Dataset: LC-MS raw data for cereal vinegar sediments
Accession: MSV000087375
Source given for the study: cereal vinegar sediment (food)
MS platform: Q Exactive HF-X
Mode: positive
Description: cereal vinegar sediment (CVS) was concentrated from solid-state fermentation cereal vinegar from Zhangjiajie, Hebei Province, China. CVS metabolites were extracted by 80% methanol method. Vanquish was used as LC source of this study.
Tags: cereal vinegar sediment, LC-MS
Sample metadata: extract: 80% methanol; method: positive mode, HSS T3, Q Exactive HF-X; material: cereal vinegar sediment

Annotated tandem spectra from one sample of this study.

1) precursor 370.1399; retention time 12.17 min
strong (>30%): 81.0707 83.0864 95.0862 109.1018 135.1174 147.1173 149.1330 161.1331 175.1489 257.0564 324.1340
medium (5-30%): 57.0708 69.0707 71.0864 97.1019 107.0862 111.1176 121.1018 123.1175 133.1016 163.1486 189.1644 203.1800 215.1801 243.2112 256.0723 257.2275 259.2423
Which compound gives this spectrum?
Formula only (level 4): C19H19N3O5, [M+H]+.
Annotated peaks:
- 57.0708 C4H9+
- 69.0707 C5H9+
- 71.0864 C5H11+
- 81.0707 C6H9+
- 83.0864 C6H11+
- 95.0862 C7H11+
- 97.1019 C7H13+
- 107.0862 C8H11+
- 109.1018 C8H13+
- 121.1018 C9H13+
- 123.1175 C9H15+
- 133.1016 C10H13+
- 135.1174 C10H15+
- 147.1173 C11H15+
- 256.0723 C13H10N3O3+
- 257.0564 C13H9N2O4+

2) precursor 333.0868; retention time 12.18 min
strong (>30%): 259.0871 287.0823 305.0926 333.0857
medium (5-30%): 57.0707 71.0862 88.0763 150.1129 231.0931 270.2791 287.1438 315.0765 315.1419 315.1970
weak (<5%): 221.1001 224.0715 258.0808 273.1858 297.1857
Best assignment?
Level 4: C19H13N2O4+.
Annotated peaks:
- 224.0715 C14H10NO2+
- 231.0931 C16H11N2+
- 259.0871 C17H11N2O+ (C2H2O3 lost)
- 287.0823 C18H11N2O2+ (CH2O2 lost)
- 305.0926 C18H13N2O3+ (CO lost)
- 333.0857 precursor

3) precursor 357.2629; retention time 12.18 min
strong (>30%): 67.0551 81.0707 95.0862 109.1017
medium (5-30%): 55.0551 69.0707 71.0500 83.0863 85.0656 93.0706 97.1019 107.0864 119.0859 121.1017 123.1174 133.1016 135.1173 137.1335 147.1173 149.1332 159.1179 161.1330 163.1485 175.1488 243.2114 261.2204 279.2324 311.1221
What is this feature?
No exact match. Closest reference: FA 18:1;O2 ([M+H]+ 315.2530), shifted by +42.0106 (+C2H2O). Formula C20H36O5, [M+H]+. The formula is firmer than the structure.
Annotated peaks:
- 55.0551 C4H7+
- 67.0551 C5H7+
- 69.0707 C5H9+
- 71.0500 C4H7O+
- 81.0707 C6H9+
- 83.0863 C6H11+
- 85.0656 C5H9O+
- 93.0706 C7H9+
- 95.0862 C7H11+
- 97.1019 C7H13+
- 107.0864 C8H11+
- 109.1017 C8H13+
- 119.0859 C9H11+
- 121.1017 C9H13+
- 123.1174 C9H15+
- 135.1173 C10H15+
- 137.1335 C10H17+
- 147.1173 C11H15+
- 149.1332 C11H17+
- 159.1179 C12H15+
- 279.2324 C18H31O2+ (C2H6O3 lost)
